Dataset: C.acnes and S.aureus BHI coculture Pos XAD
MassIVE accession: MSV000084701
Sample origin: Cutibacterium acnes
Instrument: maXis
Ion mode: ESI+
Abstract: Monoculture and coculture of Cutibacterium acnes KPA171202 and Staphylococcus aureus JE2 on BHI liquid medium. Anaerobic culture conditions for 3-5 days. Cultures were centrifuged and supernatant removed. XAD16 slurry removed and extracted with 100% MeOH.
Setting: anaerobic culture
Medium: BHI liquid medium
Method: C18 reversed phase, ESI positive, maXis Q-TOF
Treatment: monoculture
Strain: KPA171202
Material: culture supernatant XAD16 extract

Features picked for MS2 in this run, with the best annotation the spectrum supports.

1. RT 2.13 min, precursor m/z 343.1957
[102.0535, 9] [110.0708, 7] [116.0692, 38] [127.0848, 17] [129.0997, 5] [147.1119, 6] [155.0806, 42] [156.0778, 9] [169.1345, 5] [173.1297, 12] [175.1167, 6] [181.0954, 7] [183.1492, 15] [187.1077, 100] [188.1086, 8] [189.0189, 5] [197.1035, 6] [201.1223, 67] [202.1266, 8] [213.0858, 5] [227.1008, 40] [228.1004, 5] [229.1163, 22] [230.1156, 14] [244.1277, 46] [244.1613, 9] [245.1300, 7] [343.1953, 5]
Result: C15H27N4O5+; most likely C15H26N4O5 as [M+H]+. No structure assigned. Likely class: Polypeptides.
Ranked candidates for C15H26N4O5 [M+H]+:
  CC(NC(=O)C1CCCN1C(=O)CNC(=O)C(N)C(C)C)C(=O)O (in silico), p=0.12
  not listed, p=0.88

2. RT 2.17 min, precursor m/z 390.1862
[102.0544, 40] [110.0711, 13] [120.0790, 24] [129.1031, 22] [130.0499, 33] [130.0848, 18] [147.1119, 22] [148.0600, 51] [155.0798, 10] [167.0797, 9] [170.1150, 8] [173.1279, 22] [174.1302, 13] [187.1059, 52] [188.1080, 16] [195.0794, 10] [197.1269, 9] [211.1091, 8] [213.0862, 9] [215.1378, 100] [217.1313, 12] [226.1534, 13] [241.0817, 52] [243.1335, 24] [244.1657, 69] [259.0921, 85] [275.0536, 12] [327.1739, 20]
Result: C16H28N3O8+; most likely C16H27N3O8 as [M+H]+. No structure assigned. Likely class: Polypeptides.
Ranked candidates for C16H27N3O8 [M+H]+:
  Leu-Glu-Glu, CC(C)CC(N)C(=O)NC(CCC(=O)O)C(=O)NC(CCC(=O)O)C(=O)O, p=0.14
  Ile-Glu-Glu, CCC(C)C(N)C(=O)NC(CCC(=O)O)C(=O)NC(CCC(=O)O)C(=O)O, p=0.10
  not listed, p=0.76

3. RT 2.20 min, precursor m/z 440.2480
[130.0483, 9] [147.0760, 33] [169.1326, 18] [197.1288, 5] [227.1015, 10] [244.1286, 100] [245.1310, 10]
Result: C20H34N5O6+; most likely C20H33N5O6 as [M+H]+. No structure assigned. Likely class: Polypeptides.
Ranked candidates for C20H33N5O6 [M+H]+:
  CC(C)C(NC(=O)C1CCCN1)C(=O)N1CCCC1C(=O)NC(CCC(N)=O)C(=O)O (in silico), p=0.24
  not listed, p=0.76

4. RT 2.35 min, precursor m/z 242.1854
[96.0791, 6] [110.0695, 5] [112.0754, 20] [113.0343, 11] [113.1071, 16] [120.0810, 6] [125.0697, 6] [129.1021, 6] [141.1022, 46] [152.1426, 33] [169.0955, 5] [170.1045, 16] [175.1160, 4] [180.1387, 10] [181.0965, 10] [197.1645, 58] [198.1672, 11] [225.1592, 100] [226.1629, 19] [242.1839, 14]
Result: C12H24N3O2+; most likely C12H23N3O2 as [M+H]+. No structure assigned.
Ranked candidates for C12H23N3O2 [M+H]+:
  3-(4-aminobutyl)-6-(2-methylpropyl)piperazine-2,5-dione, CC(C)CC1NC(=O)C(CCCCN)NC1=O, p=0.25
  3-(4-aminobutyl)-6-[(2S)-butan-2-yl]piperazine-2,5-dione, CCC(C)C1NC(=O)C(CCCCN)NC1=O (in silico), p=0.06
  not listed, p=0.69

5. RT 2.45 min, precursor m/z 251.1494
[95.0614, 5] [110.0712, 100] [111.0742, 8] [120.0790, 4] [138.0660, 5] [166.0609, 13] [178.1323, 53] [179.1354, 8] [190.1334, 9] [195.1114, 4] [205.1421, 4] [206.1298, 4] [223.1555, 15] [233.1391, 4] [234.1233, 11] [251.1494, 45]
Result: Ion formula C12H19N4O2+; adduct and structure open. Likely class: Carboxylic acids and derivatives.
Ranked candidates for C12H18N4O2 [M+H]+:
  Cyclo(histidyl-leucyl), CC(C)CC1NC(=O)C(Cc2cnc[nH]2)NC1=O, p=0.10
  not listed, p=0.90

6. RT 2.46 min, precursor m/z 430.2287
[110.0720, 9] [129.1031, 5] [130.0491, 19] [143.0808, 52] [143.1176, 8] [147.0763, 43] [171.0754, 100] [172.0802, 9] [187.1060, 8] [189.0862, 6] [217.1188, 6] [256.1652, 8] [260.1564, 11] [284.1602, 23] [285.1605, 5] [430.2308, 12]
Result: C18H32N5O7+; most likely C18H31N5O7 as [M+H]+. No structure assigned.

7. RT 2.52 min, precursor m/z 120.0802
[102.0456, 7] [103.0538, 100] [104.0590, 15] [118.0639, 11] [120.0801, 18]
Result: Ion formula C8H10N+; adduct and structure open. May be an in-source fragment.

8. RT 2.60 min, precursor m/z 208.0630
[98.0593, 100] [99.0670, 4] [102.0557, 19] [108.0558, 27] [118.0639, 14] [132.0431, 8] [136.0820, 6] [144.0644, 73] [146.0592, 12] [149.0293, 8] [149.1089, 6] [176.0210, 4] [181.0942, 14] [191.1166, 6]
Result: C7H14NO4S+; most likely C7H13NO4S as [M+H]+. No structure assigned.
Ranked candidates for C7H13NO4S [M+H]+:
  N-Acetylmethionine sulfoxide, CC(=O)NC(CCS(C)=O)C(=O)O, p=0.40
  not listed, p=0.60
